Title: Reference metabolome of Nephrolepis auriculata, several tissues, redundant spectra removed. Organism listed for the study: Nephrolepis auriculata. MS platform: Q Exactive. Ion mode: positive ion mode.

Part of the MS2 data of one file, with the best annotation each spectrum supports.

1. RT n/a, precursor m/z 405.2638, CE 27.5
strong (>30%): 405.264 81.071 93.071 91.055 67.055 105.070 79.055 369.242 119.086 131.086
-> Composition C24H37O5+; not identified further.
Annotated peaks: 67.055 C5H7+; 79.055 C6H7+; 81.071 C6H9+; 91.055 C7H7+; 93.071 C7H9+; 105.070 C8H9+; 119.086 C9H11+; 131.086 C10H11+; 405.264 precursor

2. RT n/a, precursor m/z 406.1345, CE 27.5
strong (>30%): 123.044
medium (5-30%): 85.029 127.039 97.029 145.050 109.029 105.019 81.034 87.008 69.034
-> C16H24NO11+; most likely C16H20O11 as [M+NH4]+. No structure assigned. Likely class: Organooxygen compounds.
Annotated peaks: 69.034 C4H5O+; 81.034 C5H5O+; 85.029 C4H5O2+; 87.008 C3H3O3+; 97.029 C5H5O2+; 105.019 C3H5O4+; 109.029 C6H5O2+; 123.044 C7H7O2+; 127.039 C6H7O3+; 145.050 C6H9O4+

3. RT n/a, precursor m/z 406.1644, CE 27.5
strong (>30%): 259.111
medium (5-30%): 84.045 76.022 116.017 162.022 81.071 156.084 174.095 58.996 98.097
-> C16H28N3O7S+; most likely C16H27N3O7S as [M+H]+. No structure assigned. Likely class: Carboxylic acids and derivatives.
Candidates for C16H27N3O7S [M+H]+, with the chance of each: CCCC(CC=O)SCC(NC(=O)CCC(N)C(=O)O)C(=O)NCC(=O)O (30%); none of these (70%)
Annotated peaks: 58.996 C2H3S+; 76.022 C2H6NS+; 81.071 C6H9+; 84.045 C4H6NO+; 98.097 C6H12N+; 116.017 C4H6NOS+; 156.084 C8H14NS+; 162.022 C5H8NO3S+; 174.095 C8H16NOS+; 259.111 C11H19N2O3S+ (loss of C5H9NO4)

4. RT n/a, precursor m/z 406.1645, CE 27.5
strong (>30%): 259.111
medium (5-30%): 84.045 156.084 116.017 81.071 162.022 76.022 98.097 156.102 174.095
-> C16H28N3O7S+; most likely C16H27N3O7S as [M+H]+. No structure assigned.
Candidates for C16H27N3O7S [M+H]+, with the chance of each: CCCC(CC=O)SCC(NC(=O)CCC(N)C(=O)O)C(=O)NCC(=O)O (30%); none of these (70%)
Annotated peaks: 76.022 C2H6NS+; 81.071 C6H9+; 84.045 C4H6NO+; 98.097 C6H12N+; 116.017 C4H6NOS+; 156.084 C8H14NS+; 156.102 C8H14NO2+; 162.022 C5H8NO3S+; 174.095 C8H16NOS+; 259.111 C11H19N2O3S+ (loss of C5H9NO4)

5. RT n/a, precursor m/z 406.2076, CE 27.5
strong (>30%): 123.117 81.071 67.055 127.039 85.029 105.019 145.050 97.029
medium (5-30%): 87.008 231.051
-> C18H32NO9+; most likely C18H28O9 as [M+NH4]+. No structure assigned.
Annotated peaks: 67.055 C5H7+; 81.071 C6H9+; 85.029 C4H5O2+; 87.008 C3H3O3+; 97.029 C5H5O2+; 105.019 C3H5O4+; 123.117 C9H15+; 127.039 C6H7O3+; 145.050 C6H9O4+; 231.051 C9H11O7+ (loss of C9H21NO2)

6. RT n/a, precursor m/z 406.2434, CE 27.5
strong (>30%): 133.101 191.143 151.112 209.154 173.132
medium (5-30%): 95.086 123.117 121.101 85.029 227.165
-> C19H36NO8+; most likely C19H32O8 as [M+NH4]+. No structure assigned.
Candidates for C19H32O8 [M+NH4]+, with the chance of each: CC(=O)CCC1=C(C)C(OC2OC(CO)C(O)C(O)C2O)C(O)CC1(C)C (6%); Icariside B8, CC(=O)CCC1=C(C)C(O)C(OC2OC(CO)C(O)C(O)C2O)CC1(C)C (6%); CC(=O)CCC1C(C)=CC(OC2OC(CO)C(O)C(O)C2O)C(O)C1(C)C (3%); none of these (85%)
Annotated peaks: 85.029 C4H5O2+; 95.086 C7H11+; 121.101 C9H13+; 123.117 C9H15+; 133.101 C10H13+; 151.112 C10H15O+; 173.132 C13H17+; 191.143 C13H19O+; 209.154 C13H21O2+ (loss of C6H15NO6); 227.165 C13H23O3+ (loss of C6H13NO5)

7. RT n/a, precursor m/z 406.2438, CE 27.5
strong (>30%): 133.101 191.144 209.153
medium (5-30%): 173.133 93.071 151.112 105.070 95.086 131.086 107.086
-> C19H36NO8+; most likely C19H32O8 as [M+NH4]+. No structure assigned. Likely class: Prenol lipids.
Annotated peaks: 93.071 C7H9+; 95.086 C7H11+; 105.070 C8H9+; 107.086 C8H11+; 131.086 C10H11+; 133.101 C10H13+; 151.112 C10H15O+; 173.133 C13H17+; 191.144 C13H19O+; 209.153 C13H21O2+ (loss of C6H15NO6)

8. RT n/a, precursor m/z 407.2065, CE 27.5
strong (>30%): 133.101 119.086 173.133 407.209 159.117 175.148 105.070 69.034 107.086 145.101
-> C22H31O7+; most likely C22H30O7 as [M+H]+. No structure assigned.
Annotated peaks: 69.034 C4H5O+; 105.070 C8H9+; 107.086 C8H11+; 119.086 C9H11+; 133.101 C10H13+; 145.101 C11H13+; 159.117 C12H15+; 173.133 C13H17+; 175.148 C13H19+; 407.209 precursor

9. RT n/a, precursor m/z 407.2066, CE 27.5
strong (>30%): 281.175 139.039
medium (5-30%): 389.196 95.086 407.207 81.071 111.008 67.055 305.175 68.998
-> C22H31O7+; most likely C22H30O7 as [M+H]+. No structure assigned.
Annotated peaks: 67.055 C5H7+; 68.998 C3HO2+; 81.071 C6H9+; 95.086 C7H11+; 111.008 C5H3O3+; 139.039 C7H7O3+; 281.175 C16H25O4+ (loss of C6H6O3); 305.175 C18H25O4+ (loss of C4H6O3); 389.196 C22H29O6+ (loss of H2O); 407.207 precursor

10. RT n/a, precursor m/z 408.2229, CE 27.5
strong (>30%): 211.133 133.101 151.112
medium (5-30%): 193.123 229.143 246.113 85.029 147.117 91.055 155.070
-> C18H34NO9+; most likely C18H30O9 as [M+NH4]+. No structure assigned.
Candidates for C18H30O9 [M+NH4]+, with the chance of each: 11-hydroxy-9,10-dihydrojasmonic acid 11-glucoside, CC(CCCC1C(=O)CCC1CC(=O)O)OC1OC(CO)C(O)C(O)C1O (15%); none of these (85%)
Annotated peaks: 85.029 C4H5O2+; 91.055 C7H7+; 133.101 C10H13+; 147.117 C11H15+; 151.112 C10H15O+; 155.070 C8H11O3+; 193.123 C12H17O2+; 211.133 C12H19O3+ (loss of C6H15NO6); 229.143 C12H21O4+ (loss of C6H13NO5)

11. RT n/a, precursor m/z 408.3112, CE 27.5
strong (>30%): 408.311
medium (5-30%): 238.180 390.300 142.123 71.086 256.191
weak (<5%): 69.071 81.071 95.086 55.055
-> Composition C24H42NO4+; not identified further.
Annotated peaks: 55.055 C4H7+; 69.071 C5H9+; 71.086 C5H11+; 81.071 C6H9+; 95.086 C7H11+; 142.123 C8H16NO+; 238.180 C14H24NO2+ (loss of C10H18O2); 256.191 C14H26NO3+ (loss of C10H16O); 408.311 precursor

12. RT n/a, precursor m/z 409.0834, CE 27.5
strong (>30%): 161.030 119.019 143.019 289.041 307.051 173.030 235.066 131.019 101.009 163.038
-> Unknown.

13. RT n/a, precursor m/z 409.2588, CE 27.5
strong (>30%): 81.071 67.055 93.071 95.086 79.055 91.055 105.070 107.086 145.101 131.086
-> Composition C23H37O6+; not identified further.
Annotated peaks: 67.055 C5H7+; 79.055 C6H7+; 81.071 C6H9+; 91.055 C7H7+; 93.071 C7H9+; 95.086 C7H11+; 105.070 C8H9+; 107.086 C8H11+; 131.086 C10H11+; 145.101 C11H13+

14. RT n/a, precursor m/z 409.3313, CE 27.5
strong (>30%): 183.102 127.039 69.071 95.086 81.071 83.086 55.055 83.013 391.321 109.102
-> C25H45O4+; most likely C25H44O4 as [M+H]+. No structure assigned.
Annotated peaks: 55.055 C4H7+; 69.071 C5H9+; 81.071 C6H9+; 83.013 C4H3O2+; 83.086 C6H11+; 95.086 C7H11+; 109.102 C8H13+; 127.039 C6H7O3+; 183.102 C10H15O3+

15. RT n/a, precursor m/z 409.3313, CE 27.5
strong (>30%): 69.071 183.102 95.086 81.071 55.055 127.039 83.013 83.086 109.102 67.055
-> C25H45O4+; most likely C25H44O4 as [M+H]+. No structure assigned.
Annotated peaks: 55.055 C4H7+; 67.055 C5H7+; 69.071 C5H9+; 81.071 C6H9+; 83.013 C4H3O2+; 83.086 C6H11+; 95.086 C7H11+; 109.102 C8H13+; 127.039 C6H7O3+; 183.102 C10H15O3+

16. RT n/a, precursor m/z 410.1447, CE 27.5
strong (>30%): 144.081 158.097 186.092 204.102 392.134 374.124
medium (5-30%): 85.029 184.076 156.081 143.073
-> C19H24NO9+; most likely C19H23NO9 as [M+H]+. No structure assigned.
Annotated peaks: 85.029 C4H5O2+; 143.073 C10H9N+•; 144.081 C10H10N+; 156.081 C11H10N+; 158.097 C11H12N+; 184.076 C12H10NO+; 186.092 C12H12NO+; 204.102 C12H14NO2+; 374.124 C19H20NO7+ (loss of 2 H2O)

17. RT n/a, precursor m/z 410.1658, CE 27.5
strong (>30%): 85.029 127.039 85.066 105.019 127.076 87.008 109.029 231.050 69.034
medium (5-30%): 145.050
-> C16H28NO11+; most likely C16H24O11 as [M+NH4]+. No structure assigned.
Annotated peaks: 69.034 C4H5O+; 85.029 C4H5O2+; 85.066 C5H9O+; 87.008 C3H3O3+; 105.019 C3H5O4+; 109.029 C6H5O2+; 127.039 C6H7O3+; 127.076 C7H11O2+; 145.050 C6H9O4+; 231.050 C9H11O7+ (loss of C7H17NO4)

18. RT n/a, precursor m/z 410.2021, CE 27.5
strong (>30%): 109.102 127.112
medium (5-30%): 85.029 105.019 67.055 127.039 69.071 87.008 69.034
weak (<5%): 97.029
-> C17H32NO10+; most likely C17H28O10 as [M+NH4]+. No structure assigned. Likely class: Fatty Acyls.
Annotated peaks: 67.055 C5H7+; 69.034 C4H5O+; 69.071 C5H9+; 85.029 C4H5O2+; 87.008 C3H3O3+; 97.029 C5H5O2+; 105.019 C3H5O4+; 109.102 C8H13+; 127.039 C6H7O3+; 127.112 C8H15O+

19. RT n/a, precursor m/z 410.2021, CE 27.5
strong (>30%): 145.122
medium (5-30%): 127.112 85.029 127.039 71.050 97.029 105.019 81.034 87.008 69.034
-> C17H32NO10+; most likely C17H28O10 as [M+NH4]+. No structure assigned. Likely class: Saccharolipids.
Candidates for C17H28O10 [M+NH4]+, with the chance of each: CCCCCC(=O)CCOC1OC(COC(=O)CC(=O)O)C(O)C(O)C1O (in silico) (21%); none of these (79%)
Annotated peaks: 69.034 C4H5O+; 71.050 C4H7O+; 81.034 C5H5O+; 85.029 C4H5O2+; 87.008 C3H3O3+; 97.029 C5H5O2+; 105.019 C3H5O4+; 127.039 C6H7O3+; 127.112 C8H15O+; 145.122 C8H17O2+

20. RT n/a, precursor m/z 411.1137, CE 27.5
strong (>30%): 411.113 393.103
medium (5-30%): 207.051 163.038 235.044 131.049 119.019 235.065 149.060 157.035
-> Formula only (level 4): C15H13F3N8O3, [M+H]+.
Annotated peaks: 131.049 C9H7O+; 149.060 C9H9O2+; 235.065 C7H9F2N4O3+ (loss of C8H5FN4); 393.103 C15H12F3N8O2+ (loss of H2O); 411.113 precursor

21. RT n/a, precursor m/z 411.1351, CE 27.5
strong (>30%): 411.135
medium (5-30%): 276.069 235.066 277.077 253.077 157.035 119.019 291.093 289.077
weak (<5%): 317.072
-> Unassigned.

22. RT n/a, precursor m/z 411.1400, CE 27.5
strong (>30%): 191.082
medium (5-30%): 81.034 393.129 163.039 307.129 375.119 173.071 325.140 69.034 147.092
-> C18H23N2O9+; most likely C18H22N2O9 as [M+H]+. No structure assigned. Likely class: Diazanaphthalenes.
Candidates for C18H22N2O9 [M+H]+, with the chance of each: Cc1cc2[nH]c(=O)c(=O)n(CC(O)C(O)C(O)COC(=O)CC(=O)O)c2cc1C (in silico) (19%); none of these (81%)
Annotated peaks: 69.034 C4H5O+; 81.034 C5H5O+; 147.092 C9H11N2+; 163.039 C9H7O3+; 173.071 C10H9N2O+; 191.082 C10H11N2O2+; 307.129 C15H19N2O5+ (loss of C3H4O4); 325.140 C15H21N2O6+ (loss of C3H2O3); 375.119 C18H19N2O7+ (loss of 2 H2O)

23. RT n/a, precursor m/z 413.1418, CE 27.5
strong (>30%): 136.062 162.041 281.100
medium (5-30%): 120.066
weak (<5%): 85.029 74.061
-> Putatively N6-Threonylcarbamoyladenosine (C15H20N6O8, [M+H]+): CC(O)C(NC(=O)Nc1ncnc2c1ncn2C1OC(CO)C(O)C1O)C(=O)O Stereochemistry is not determined. Compound class: Nucleosides, nucleotides, and analogues / Purine nucleosides.
Annotated peaks: 74.061 C3H8NO+; 85.029 C4H5O2+; 120.066 C4H10NO3+ (*NC(C(=O)O)C(C)O); 136.062 C5H6N5+ protonated adenine; 162.041 C6H4N5O+; 281.100 C10H13N6O4+ (*n1cnc2c(NC(=O)NC(C(=O)O)C(C)O)ncnc21)

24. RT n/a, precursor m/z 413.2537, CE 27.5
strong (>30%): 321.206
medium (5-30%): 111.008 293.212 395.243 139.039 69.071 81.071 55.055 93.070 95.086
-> Ion formula probably C22H37O7+.
Annotated peaks: 55.055 C4H7+; 69.071 C5H9+; 81.071 C6H9+; 93.070 C7H9+; 95.086 C7H11+; 111.008 C5H3O3+; 139.039 C7H7O3+; 293.212 C18H29O3+ (loss of C4H8O4); 321.206 C19H29O4+ (loss of C3H8O3); 395.243 C22H35O6+ (loss of H2O)

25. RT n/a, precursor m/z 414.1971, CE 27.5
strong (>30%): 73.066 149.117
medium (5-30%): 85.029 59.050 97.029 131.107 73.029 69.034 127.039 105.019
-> C16H32NO11+; most likely C16H28O11 as [M+NH4]+. No structure assigned.
Annotated peaks: 59.050 C3H7O+; 69.034 C4H5O+; 73.029 C3H5O2+; 73.066 C4H9O+; 85.029 C4H5O2+; 97.029 C5H5O2+; 105.019 C3H5O4+; 127.039 C6H7O3+; 131.107 C7H15O2+; 149.117 C7H17O3+

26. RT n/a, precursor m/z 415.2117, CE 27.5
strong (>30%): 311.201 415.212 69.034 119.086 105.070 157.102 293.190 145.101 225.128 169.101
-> Composition C24H31O6+; not identified further.
Annotated peaks: 69.034 C4H5O+; 105.070 C8H9+; 119.086 C9H11+; 145.101 C11H13+; 157.102 C12H13+; 169.101 C13H13+; 225.128 C16H17O+ (loss of C8H14O5); 293.190 C21H25O+ (loss of C3H6O5); 311.201 C21H27O2+ (loss of C3H4O4); 415.212 precursor

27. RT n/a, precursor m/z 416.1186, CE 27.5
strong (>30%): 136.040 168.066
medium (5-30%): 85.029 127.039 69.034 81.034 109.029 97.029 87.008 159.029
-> C17H22NO11+; most likely C17H21NO11 as [M+H]+. No structure assigned.
Annotated peaks: 69.034 C4H5O+; 81.034 C5H5O+; 85.029 C4H5O2+; 87.008 C3H3O3+; 97.029 C5H5O2+; 109.029 C6H5O2+; 127.039 C6H7O3+; 136.040 C7H6NO2+; 159.029 C6H7O5+; 168.066 C8H10NO3+

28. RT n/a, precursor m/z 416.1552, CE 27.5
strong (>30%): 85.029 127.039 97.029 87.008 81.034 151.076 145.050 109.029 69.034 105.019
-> C18H26NO10+; most likely C18H22O10 as [M+NH4]+. No structure assigned.
Annotated peaks: 69.034 C4H5O+; 81.034 C5H5O+; 85.029 C4H5O2+; 87.008 C3H3O3+; 97.029 C5H5O2+; 105.019 C3H5O4+; 109.029 C6H5O2+; 127.039 C6H7O3+; 145.050 C6H9O4+; 151.076 C9H11O2+

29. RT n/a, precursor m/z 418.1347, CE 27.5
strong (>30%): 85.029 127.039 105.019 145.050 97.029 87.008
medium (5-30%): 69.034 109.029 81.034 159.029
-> Composition C17H24NO11+; not identified further.
Annotated peaks: 69.034 C4H5O+; 81.034 C5H5O+; 85.029 C4H5O2+; 87.008 C3H3O3+; 97.029 C5H5O2+; 105.019 C3H5O4+; 109.029 C6H5O2+; 127.039 C6H7O3+; 145.050 C6H9O4+; 159.029 C6H7O5+

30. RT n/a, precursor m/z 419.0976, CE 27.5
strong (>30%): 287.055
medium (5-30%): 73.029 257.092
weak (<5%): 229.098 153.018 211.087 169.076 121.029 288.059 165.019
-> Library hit: Kaempferol-3-O-arabinoside; C20H18O10; [M+H]+; c1(O)cc(O)cc2oc(-c3ccc(O)cc3)c(OC3OCC(O)C(O)C3O)c(=O)c12. A positional isomer or stereoisomer could give the same spectrum.
Annotated peaks: 73.029 C3H5O2+; 121.029 C7H5O2+; 153.018 C7H5O4+; 165.019 C8H5O4+; 287.055 C15H11O6+ (loss of C5H8O4)

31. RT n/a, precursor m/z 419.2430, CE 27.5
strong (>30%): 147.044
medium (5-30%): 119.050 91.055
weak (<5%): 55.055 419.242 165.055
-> Ion formula probably C24H35O6+.
Annotated peaks: 91.055 C7H7+; 119.050 C8H7O+; 147.044 C9H7O2+; 419.242 precursor

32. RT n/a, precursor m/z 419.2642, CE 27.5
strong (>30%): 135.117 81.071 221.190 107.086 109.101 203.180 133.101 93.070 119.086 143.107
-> C21H39O8+; most likely C21H38O8 as [M+H]+. No structure assigned.
Annotated peaks: 81.071 C6H9+; 93.070 C7H9+; 107.086 C8H11+; 109.101 C8H13+; 119.086 C9H11+; 133.101 C10H13+; 135.117 C10H15+; 143.107 C8H15O2+; 203.180 C15H23+; 221.190 C15H25O+ (loss of C6H14O7)

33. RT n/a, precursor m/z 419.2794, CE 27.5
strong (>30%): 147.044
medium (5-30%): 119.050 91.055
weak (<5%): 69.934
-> C25H39O5+; most likely C25H38O5 as [M+H]+. No structure assigned. Likely class: Cinnamic acids and derivatives.
Candidates for C25H38O5 [M+H]+, with the chance of each: O=C(O)CCCCCCCCCCCCCCCOC(=O)C=Cc1ccc(O)cc1 (48%); none of these (52%)
Annotated peaks: 91.055 C7H7+; 119.050 C8H7O+; 147.044 C9H7O2+

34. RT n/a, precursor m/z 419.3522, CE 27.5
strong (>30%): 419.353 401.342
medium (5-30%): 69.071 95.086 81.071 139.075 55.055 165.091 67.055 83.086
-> Composition C27H47O3+; not identified further.
Annotated peaks: 55.055 C4H7+; 67.055 C5H7+; 69.071 C5H9+; 81.071 C6H9+; 83.086 C6H11+; 95.086 C7H11+; 139.075 C8H11O2+; 165.091 C10H13O2+; 401.342 C27H45O2+ (loss of H2O); 419.353 precursor

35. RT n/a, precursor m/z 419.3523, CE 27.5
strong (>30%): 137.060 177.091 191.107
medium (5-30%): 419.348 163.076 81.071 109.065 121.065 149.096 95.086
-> Composition C27H47O3+; not identified further. Likely class: Prenol lipids.
Annotated peaks: 81.071 C6H9+; 95.086 C7H11+; 109.065 C7H9O+; 121.065 C8H9O+; 137.060 C8H9O2+; 149.096 C10H13O+; 163.076 C10H11O2+; 177.091 C11H13O2+; 191.107 C12H15O2+

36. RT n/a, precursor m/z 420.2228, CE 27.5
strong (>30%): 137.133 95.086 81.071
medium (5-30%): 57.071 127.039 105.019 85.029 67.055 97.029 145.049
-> C19H34NO9+; most likely C19H30O9 as [M+NH4]+. No structure assigned.
Candidates for C19H30O9 [M+NH4]+, with the chance of each: C=CC(C)(CCC=C(C)C)OC1OC(COC(=O)CC(=O)O)C(O)C(O)C1O (44%); CC(C)=CCCC(C)=CCOC1OC(COC(=O)CC(=O)O)C(O)C(O)C1O (33%); none of these (23%)
Annotated peaks: 57.071 C4H9+; 67.055 C5H7+; 81.071 C6H9+; 85.029 C4H5O2+; 95.086 C7H11+; 97.029 C5H5O2+; 105.019 C3H5O4+; 127.039 C6H7O3+; 137.133 C10H17+; 145.049 C6H9O4+

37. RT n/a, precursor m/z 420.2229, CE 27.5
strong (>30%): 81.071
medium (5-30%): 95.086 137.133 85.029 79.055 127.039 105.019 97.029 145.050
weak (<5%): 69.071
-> C19H34NO9+; most likely C19H30O9 as [M+NH4]+. No structure assigned.
Candidates for C19H30O9 [M+NH4]+, with the chance of each: C=CC(C)(CCC=C(C)C)OC1OC(COC(=O)CC(=O)O)C(O)C(O)C1O (44%); CC(C)=CCCC(C)=CCOC1OC(COC(=O)CC(=O)O)C(O)C(O)C1O (33%); none of these (23%)
Annotated peaks: 69.071 C5H9+; 79.055 C6H7+; 81.071 C6H9+; 85.029 C4H5O2+; 95.086 C7H11+; 97.029 C5H5O2+; 105.019 C3H5O4+; 127.039 C6H7O3+; 137.133 C10H17+; 145.050 C6H9O4+

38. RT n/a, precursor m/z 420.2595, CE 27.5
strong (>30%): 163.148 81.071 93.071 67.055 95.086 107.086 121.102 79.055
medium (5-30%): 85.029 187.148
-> C20H38NO8+; most likely C20H34O8 as [M+NH4]+. No structure assigned.
Annotated peaks: 67.055 C5H7+; 79.055 C6H7+; 81.071 C6H9+; 85.029 C4H5O2+; 93.071 C7H9+; 95.086 C7H11+; 107.086 C8H11+; 121.102 C9H13+; 163.148 C12H19+; 187.148 C14H19+
